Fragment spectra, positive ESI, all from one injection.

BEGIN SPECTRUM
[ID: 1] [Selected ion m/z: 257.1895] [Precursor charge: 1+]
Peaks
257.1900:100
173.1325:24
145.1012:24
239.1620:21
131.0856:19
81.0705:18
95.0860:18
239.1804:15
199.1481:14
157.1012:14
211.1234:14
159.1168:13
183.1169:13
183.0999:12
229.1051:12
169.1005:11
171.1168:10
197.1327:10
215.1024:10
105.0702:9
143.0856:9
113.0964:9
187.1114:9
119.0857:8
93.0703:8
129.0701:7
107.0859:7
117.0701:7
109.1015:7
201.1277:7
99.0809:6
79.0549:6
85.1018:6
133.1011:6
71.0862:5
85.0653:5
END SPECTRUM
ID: The ion is C18H25O+. RT = 10.2 min.
Peak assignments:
- 257.1900: C18H25O+ (precursor)
- 239.1804: C18H23+
- 201.1277: C14H17O+
- 199.1481: C15H19+
- 197.1327: C15H17+
- 187.1114: C13H15O+
- 183.1169: C14H15+
- 173.1325: C13H17+
- 171.1168: C13H15+
- 169.1005: C13H13+
- 159.1168: C12H15+
- 157.1012: C12H13+
- 145.1012: C11H13+
- 143.0856: C11H11+
- 133.1011: C10H13+
- 131.0856: C10H11+
- 129.0701: C10H9+
- 119.0857: C9H11+
- 117.0701: C9H9+
- 113.0964: C7H13O+
- 109.1015: C8H13+
- 107.0859: C8H11+
- 105.0702: C8H9+
- 99.0809: C6H11O+
- 95.0860: C7H11+
- 93.0703: C7H9+
- 85.1018: C6H13+
- 85.0653: C5H9O+
- 81.0705: C6H9+
- 79.0549: C6H7+
- 71.0862: C5H11+

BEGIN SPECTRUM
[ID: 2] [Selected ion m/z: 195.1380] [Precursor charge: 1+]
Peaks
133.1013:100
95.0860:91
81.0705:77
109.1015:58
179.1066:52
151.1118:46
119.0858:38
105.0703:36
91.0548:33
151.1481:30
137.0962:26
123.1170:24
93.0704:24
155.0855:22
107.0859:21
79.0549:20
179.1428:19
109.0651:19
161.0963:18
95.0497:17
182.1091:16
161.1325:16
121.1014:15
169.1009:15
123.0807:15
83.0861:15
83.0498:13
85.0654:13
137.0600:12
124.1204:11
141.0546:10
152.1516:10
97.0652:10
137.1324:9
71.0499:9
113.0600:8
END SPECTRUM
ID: The ion is C12H19O2+. RT = 10.3 min.
Peak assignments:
- 179.1066: C11H15O2+
- 161.0963: C11H13O+
- 151.1481: C11H19+
- 151.1118: C10H15O+
- 137.1324: C10H17+
- 137.0962: C9H13O+
- 137.0600: C8H9O2+
- 133.1013: C10H13+
- 123.1170: C9H15+
- 123.0807: C8H11O+
- 121.1014: C9H13+
- 119.0858: C9H11+
- 113.0600: C6H9O2+
- 109.1015: C8H13+
- 109.0651: C7H9O+
- 107.0859: C8H11+
- 105.0703: C8H9+
- 97.0652: C6H9O+
- 95.0860: C7H11+
- 95.0497: C6H7O+
- 93.0704: C7H9+
- 91.0548: C7H7+
- 85.0654: C5H9O+
- 83.0861: C6H11+
- 83.0498: C5H7O+
- 81.0705: C6H9+
- 79.0549: C6H7+
- 71.0499: C4H7O+

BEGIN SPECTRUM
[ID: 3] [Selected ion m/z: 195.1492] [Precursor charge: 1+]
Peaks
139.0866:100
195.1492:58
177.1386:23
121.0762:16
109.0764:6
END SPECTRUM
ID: The ion is C11H19N2O+. Class: Diazines. RT = 10.0 min.
Peak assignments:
- 195.1492: C11H19N2O+ (precursor)
- 177.1386: C11H17N2+
- 139.0866: C7H11N2O+
- 121.0762: C7H9N2+
- 109.0764: C6H9N2+

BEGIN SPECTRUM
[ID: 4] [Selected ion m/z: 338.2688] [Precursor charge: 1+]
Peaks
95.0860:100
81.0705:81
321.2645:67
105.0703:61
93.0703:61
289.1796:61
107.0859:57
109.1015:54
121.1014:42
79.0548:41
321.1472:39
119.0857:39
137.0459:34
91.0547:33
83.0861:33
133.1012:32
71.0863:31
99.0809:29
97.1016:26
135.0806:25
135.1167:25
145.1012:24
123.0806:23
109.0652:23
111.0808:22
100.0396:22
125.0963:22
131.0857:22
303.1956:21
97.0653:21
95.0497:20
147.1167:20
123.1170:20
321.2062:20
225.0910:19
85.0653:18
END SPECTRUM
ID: The ion is C20H36NO3+. RT = 10.5 min.
Peak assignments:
- 147.1167: C11H15+
- 145.1012: C11H13+
- 135.1167: C10H15+
- 135.0806: C9H11O+
- 133.1012: C10H13+
- 131.0857: C10H11+
- 125.0963: C8H13O+
- 123.1170: C9H15+
- 123.0806: C8H11O+
- 121.1014: C9H13+
- 119.0857: C9H11+
- 111.0808: C7H11O+
- 109.1015: C8H13+
- 109.0652: C7H9O+
- 107.0859: C8H11+
- 105.0703: C8H9+
- 99.0809: C6H11O+
- 97.1016: C7H13+
- 97.0653: C6H9O+
- 95.0860: C7H11+
- 95.0497: C6H7O+
- 93.0703: C7H9+
- 91.0547: C7H7+
- 85.0653: C5H9O+
- 83.0861: C6H11+
- 81.0705: C6H9+
- 79.0548: C6H7+
- 71.0863: C5H11+

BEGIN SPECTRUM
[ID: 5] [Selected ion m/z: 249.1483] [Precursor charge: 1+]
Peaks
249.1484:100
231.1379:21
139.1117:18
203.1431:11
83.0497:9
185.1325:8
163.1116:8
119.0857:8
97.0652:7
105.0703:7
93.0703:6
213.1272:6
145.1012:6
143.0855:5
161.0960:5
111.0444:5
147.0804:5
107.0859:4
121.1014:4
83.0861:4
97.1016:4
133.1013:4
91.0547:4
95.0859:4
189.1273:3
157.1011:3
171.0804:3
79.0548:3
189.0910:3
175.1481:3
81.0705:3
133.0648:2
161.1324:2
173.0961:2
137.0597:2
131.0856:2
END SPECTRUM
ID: Ion C15H21O3+, likely [M+H]+ of C15H20O3; structure open. RT = 10.0 min.
Peak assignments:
- 249.1484: C15H21O3+ (precursor)
- 231.1379: C15H19O2+
- 213.1272: C15H17O+
- 203.1431: C14H19O+
- 189.1273: C13H17O+
- 189.0910: C12H13O2+
- 185.1325: C14H17+
- 175.1481: C13H19+
- 173.0961: C12H13O+
- 171.0804: C12H11O+
- 163.1116: C11H15O+
- 161.1324: C12H17+
- 161.0960: C11H13O+
- 157.1011: C12H13+
- 147.0804: C10H11O+
- 145.1012: C11H13+
- 143.0855: C11H11+
- 139.1117: C9H15O+
- 137.0597: C8H9O2+
- 133.1013: C10H13+
- 133.0648: C9H9O+
- 131.0856: C10H11+
- 121.1014: C9H13+
- 119.0857: C9H11+
- 111.0444: C6H7O2+
- 107.0859: C8H11+
- 105.0703: C8H9+
- 97.1016: C7H13+
- 97.0652: C6H9O+
- 95.0859: C7H11+
- 93.0703: C7H9+
- 91.0547: C7H7+
- 83.0861: C6H11+
- 83.0497: C5H7O+
- 81.0705: C6H9+
- 79.0548: C6H7+

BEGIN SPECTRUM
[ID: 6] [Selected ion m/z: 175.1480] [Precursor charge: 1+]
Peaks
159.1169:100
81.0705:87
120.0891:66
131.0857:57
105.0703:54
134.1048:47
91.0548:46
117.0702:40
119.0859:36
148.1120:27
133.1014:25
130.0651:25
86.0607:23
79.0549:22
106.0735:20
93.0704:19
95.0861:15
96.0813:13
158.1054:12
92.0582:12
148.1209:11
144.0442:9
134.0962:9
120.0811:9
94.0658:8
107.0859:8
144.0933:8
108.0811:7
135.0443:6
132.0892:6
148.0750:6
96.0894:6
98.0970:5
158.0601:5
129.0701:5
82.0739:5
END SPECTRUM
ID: The ion is C13H19+. RT = 10.1 min.
Peak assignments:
- 159.1169: C12H15+
- 133.1014: C10H13+
- 131.0857: C10H11+
- 119.0859: C9H11+
- 117.0702: C9H9+
- 107.0859: C8H11+
- 105.0703: C8H9+
- 95.0861: C7H11+
- 93.0704: C7H9+
- 91.0548: C7H7+
- 81.0705: C6H9+
- 79.0549: C6H7+

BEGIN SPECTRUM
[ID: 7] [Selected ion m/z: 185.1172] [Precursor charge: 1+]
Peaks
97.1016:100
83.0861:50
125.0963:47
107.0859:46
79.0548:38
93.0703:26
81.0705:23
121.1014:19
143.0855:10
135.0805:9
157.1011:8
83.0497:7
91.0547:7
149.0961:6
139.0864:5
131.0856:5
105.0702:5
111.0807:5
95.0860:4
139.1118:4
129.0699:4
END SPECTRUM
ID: The ion is C10H17O3+. RT = 9.9 min.
Peak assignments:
- 149.0961: C10H13O+
- 139.1118: C9H15O+
- 135.0805: C9H11O+
- 131.0856: C10H11+
- 125.0963: C8H13O+
- 121.1014: C9H13+
- 111.0807: C7H11O+
- 107.0859: C8H11+
- 105.0702: C8H9+
- 97.1016: C7H13+
- 95.0860: C7H11+
- 93.0703: C7H9+
- 91.0547: C7H7+
- 83.0861: C6H11+
- 83.0497: C5H7O+
- 81.0705: C6H9+
- 79.0548: C6H7+

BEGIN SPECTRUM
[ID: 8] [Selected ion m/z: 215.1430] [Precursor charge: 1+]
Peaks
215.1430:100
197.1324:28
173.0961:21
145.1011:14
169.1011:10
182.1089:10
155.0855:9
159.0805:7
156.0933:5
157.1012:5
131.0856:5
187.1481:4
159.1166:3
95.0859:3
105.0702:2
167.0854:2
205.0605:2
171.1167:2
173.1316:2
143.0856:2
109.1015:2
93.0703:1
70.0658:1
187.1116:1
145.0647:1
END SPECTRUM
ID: The ion is C15H19O+. Class: Prenol lipids. RT = 10.0 min.
Peak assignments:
- 215.1430: C15H19O+ (precursor)
- 197.1324: C15H17+
- 187.1481: C14H19+
- 187.1116: C13H15O+
- 182.1089: C14H14+•
- 173.0961: C12H13O+
- 171.1167: C13H15+
- 169.1011: C13H13+
- 167.0854: C13H11+
- 159.1166: C12H15+
- 159.0805: C11H11O+
- 157.1012: C12H13+
- 156.0933: C12H12+•
- 155.0855: C12H11+
- 145.1011: C11H13+
- 145.0647: C10H9O+
- 143.0856: C11H11+
- 131.0856: C10H11+
- 109.1015: C8H13+
- 105.0702: C8H9+
- 95.0859: C7H11+
- 93.0703: C7H9+

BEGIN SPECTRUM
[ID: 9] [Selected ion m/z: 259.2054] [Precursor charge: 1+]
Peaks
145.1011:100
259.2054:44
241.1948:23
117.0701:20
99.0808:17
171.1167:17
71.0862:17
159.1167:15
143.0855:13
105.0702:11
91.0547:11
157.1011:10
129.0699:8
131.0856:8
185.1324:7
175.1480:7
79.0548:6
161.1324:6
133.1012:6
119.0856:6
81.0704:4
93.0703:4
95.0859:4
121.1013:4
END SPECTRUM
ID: The ion is C18H27O+. Class: Fatty Acyls. RT = 10.6 min.
Peak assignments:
- 259.2054: C18H27O+ (precursor)
- 241.1948: C18H25+
- 185.1324: C14H17+
- 175.1480: C13H19+
- 171.1167: C13H15+
- 161.1324: C12H17+
- 159.1167: C12H15+
- 157.1011: C12H13+
- 145.1011: C11H13+
- 143.0855: C11H11+
- 133.1012: C10H13+
- 131.0856: C10H11+
- 129.0699: C10H9+
- 121.1013: C9H13+
- 119.0856: C9H11+
- 117.0701: C9H9+
- 105.0702: C8H9+
- 99.0808: C6H11O+
- 95.0859: C7H11+
- 93.0703: C7H9+
- 91.0547: C7H7+
- 81.0704: C6H9+
- 79.0548: C6H7+
- 71.0862: C5H11+

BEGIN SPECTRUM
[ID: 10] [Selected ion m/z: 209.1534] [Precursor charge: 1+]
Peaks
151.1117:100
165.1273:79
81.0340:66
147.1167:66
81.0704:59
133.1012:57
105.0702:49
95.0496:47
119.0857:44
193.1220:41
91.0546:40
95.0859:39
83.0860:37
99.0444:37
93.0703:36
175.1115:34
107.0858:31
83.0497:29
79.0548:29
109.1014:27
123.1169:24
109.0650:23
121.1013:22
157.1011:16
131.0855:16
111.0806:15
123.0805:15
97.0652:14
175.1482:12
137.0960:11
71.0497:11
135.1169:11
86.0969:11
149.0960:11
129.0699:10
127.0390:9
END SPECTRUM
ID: Formula only (level 4): ion C13H21O2+; adduct uncertain. RT = 9.9 min.
Peak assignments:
- 193.1220: C12H17O2+
- 175.1115: C12H15O+
- 165.1273: C11H17O+
- 157.1011: C12H13+
- 151.1117: C10H15O+
- 149.0960: C10H13O+
- 147.1167: C11H15+
- 137.0960: C9H13O+
- 135.1169: C10H15+
- 133.1012: C10H13+
- 131.0855: C10H11+
- 129.0699: C10H9+
- 123.1169: C9H15+
- 123.0805: C8H11O+
- 121.1013: C9H13+
- 119.0857: C9H11+
- 111.0806: C7H11O+
- 109.1014: C8H13+
- 109.0650: C7H9O+
- 107.0858: C8H11+
- 105.0702: C8H9+
- 99.0444: C5H7O2+
- 97.0652: C6H9O+
- 95.0859: C7H11+
- 95.0496: C6H7O+
- 93.0703: C7H9+
- 91.0546: C7H7+
- 83.0860: C6H11+
- 83.0497: C5H7O+
- 81.0704: C6H9+
- 81.0340: C5H5O+
- 79.0548: C6H7+
- 71.0497: C4H7O+

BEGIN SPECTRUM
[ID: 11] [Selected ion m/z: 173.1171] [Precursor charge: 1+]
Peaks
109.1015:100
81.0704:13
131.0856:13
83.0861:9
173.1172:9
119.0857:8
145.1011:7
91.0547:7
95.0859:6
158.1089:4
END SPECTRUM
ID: The ion is C9H17O3+. RT = 9.9 min.
Peak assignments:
- 173.1172: C9H17O3+ (precursor)
- 119.0857: C9H11+
- 109.1015: C8H13+
- 95.0859: C7H11+
- 91.0547: C7H7+
- 83.0861: C6H11+
- 81.0704: C6H9+

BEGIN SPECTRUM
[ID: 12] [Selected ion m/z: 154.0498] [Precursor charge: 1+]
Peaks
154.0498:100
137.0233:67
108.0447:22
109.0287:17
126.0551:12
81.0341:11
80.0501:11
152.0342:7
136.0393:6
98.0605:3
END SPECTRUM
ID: The ion is C7H8NO3+. RT = 10.5 min.
Peak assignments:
- 154.0498: C7H8NO3+ (precursor)
- 137.0233: C7H5O3+
- 136.0393: C7H6NO2+
- 126.0551: C6H8NO2+
- 109.0287: C6H5O2+
- 108.0447: C6H6NO+
- 98.0605: C5H8NO+
- 81.0341: C5H5O+
- 80.0501: C5H6N+

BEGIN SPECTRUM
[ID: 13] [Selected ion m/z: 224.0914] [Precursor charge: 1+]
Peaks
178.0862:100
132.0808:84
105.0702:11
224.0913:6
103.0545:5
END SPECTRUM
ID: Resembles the [M+H]+ spectrum of a known compound (CC(C)CC(NC(Cc1ccccc1)C(=O)O)C(=O)O, m/z 280.1543); the precursor differs by -C4H8. So [M+H]+ of C11H13NO4. Treat the relationship as a lead only. RT = 10.5 min.
Peak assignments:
- 224.0913: C11H14NO4+ (precursor)
- 178.0862: C10H12NO2+
- 132.0808: C9H10N+
- 105.0702: C8H9+
- 103.0545: C8H7+

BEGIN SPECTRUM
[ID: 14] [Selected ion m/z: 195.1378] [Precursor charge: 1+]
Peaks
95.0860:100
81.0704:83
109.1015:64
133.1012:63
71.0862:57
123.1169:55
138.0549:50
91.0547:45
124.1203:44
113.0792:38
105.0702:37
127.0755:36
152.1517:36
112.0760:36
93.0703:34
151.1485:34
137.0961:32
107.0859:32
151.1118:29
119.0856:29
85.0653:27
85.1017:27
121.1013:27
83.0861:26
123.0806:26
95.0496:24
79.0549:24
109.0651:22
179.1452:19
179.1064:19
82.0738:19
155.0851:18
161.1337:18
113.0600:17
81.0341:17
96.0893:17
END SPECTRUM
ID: The ion is C12H19O2+. RT = 9.9 min.
Peak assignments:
- 179.1064: C11H15O2+
- 151.1485: C11H19+
- 151.1118: C10H15O+
- 137.0961: C9H13O+
- 133.1012: C10H13+
- 127.0755: C7H11O2+
- 123.1169: C9H15+
- 123.0806: C8H11O+
- 121.1013: C9H13+
- 119.0856: C9H11+
- 113.0600: C6H9O2+
- 109.1015: C8H13+
- 109.0651: C7H9O+
- 107.0859: C8H11+
- 105.0702: C8H9+
- 95.0860: C7H11+
- 95.0496: C6H7O+
- 93.0703: C7H9+
- 91.0547: C7H7+
- 85.1017: C6H13+
- 85.0653: C5H9O+
- 83.0861: C6H11+
- 81.0704: C6H9+
- 81.0341: C5H5O+
- 79.0549: C6H7+
- 71.0862: C5H11+

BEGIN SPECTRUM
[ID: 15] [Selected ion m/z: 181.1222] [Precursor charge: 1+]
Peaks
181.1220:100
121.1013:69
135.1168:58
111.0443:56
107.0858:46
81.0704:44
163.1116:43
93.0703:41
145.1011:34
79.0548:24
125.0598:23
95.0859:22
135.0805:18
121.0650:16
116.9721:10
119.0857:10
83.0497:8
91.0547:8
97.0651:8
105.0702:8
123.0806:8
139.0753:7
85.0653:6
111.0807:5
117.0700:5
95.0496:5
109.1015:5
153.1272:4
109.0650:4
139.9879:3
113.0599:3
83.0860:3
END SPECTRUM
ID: C11H16O2, [M+H]+: Dihydroactinidiolide or an isomer (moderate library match). CC1(C)CCCC2(C)OC(=O)C=C12. Class: Benzofurans. RT = 10.4 min.
Peak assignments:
- 181.1220: C11H17O2+ (precursor)
- 163.1116: C11H15O+
- 153.1272: C10H17O+
- 145.1011: C11H13+
- 139.0753: C8H11O2+
- 135.1168: C10H15+
- 125.0598: C7H9O2+
- 123.0806: C8H11O+
- 121.1013: C9H13+
- 121.0650: C8H9O+
- 119.0857: C9H11+
- 111.0443: C6H7O2+
- 109.1015: C8H13+
- 107.0858: C8H11+
- 105.0702: C8H9+
- 97.0651: C6H9O+
- 95.0859: C7H11+
- 93.0703: C7H9+
- 91.0547: C7H7+
- 83.0860: C6H11+
- 81.0704: C6H9+
- 79.0548: C6H7+

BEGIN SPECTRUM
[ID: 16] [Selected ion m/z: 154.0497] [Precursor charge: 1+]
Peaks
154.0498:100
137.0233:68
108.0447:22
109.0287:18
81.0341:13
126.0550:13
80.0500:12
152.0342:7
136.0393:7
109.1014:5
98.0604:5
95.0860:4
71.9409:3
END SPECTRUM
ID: The ion is C7H8NO3+. RT = 10.1 min.
Peak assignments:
- 154.0498: C7H8NO3+ (precursor)
- 137.0233: C7H5O3+
- 136.0393: C7H6NO2+
- 126.0550: C6H8NO2+
- 109.0287: C6H5O2+
- 108.0447: C6H6NO+
- 98.0604: C5H8NO+
- 81.0341: C5H5O+
- 80.0500: C5H6N+

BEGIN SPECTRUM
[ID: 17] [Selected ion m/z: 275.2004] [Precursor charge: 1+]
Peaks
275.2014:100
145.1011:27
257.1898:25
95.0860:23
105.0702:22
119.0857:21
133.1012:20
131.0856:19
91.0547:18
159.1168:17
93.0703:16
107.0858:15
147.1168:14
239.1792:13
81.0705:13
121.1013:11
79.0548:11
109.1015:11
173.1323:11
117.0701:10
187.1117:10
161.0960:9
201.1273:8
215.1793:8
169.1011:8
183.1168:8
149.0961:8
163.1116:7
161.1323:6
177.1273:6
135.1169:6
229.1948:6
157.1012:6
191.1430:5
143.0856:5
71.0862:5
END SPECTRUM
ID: The ion is C18H27O2+. RT = 10.0 min.
Peak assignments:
- 275.2014: C18H27O2+ (precursor)
- 257.1898: C18H25O+
- 239.1792: C18H23+
- 229.1948: C17H25+
- 215.1793: C16H23+
- 201.1273: C14H17O+
- 191.1430: C13H19O+
- 187.1117: C13H15O+
- 177.1273: C12H17O+
- 173.1323: C13H17+
- 163.1116: C11H15O+
- 161.1323: C12H17+
- 161.0960: C11H13O+
- 159.1168: C12H15+
- 157.1012: C12H13+
- 149.0961: C10H13O+
- 147.1168: C11H15+
- 145.1011: C11H13+
- 143.0856: C11H11+
- 135.1169: C10H15+
- 133.1012: C10H13+
- 131.0856: C10H11+
- 121.1013: C9H13+
- 119.0857: C9H11+
- 117.0701: C9H9+
- 109.1015: C8H13+
- 107.0858: C8H11+
- 105.0702: C8H9+
- 95.0860: C7H11+
- 93.0703: C7H9+
- 91.0547: C7H7+
- 81.0705: C6H9+
- 79.0548: C6H7+
- 71.0862: C5H11+

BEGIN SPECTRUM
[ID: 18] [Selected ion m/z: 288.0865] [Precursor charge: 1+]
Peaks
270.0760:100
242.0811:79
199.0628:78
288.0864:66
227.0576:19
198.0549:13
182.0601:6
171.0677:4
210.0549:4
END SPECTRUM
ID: Ion C15H14NO5+, likely [M+H]+ of C15H13NO5; structure open. RT = 10.2 min.
Peak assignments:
- 288.0864: C15H14NO5+ (precursor)
- 270.0760: C15H12NO4+
- 242.0811: C14H12NO3+
- 227.0576: C13H9NO3+•
- 210.0549: C13H8NO2+
- 199.0628: C12H9NO2+•
- 198.0549: C12H8NO2+
- 182.0601: C12H8NO+

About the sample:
Species: Streptomyces clavuligerus
Mass spectrometer: Q Exactive
Study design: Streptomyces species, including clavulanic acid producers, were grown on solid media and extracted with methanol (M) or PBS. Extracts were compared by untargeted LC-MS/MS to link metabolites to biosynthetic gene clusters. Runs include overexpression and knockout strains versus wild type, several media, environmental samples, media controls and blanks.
Genotype: nocE overexpression
Extract: methanol
Project: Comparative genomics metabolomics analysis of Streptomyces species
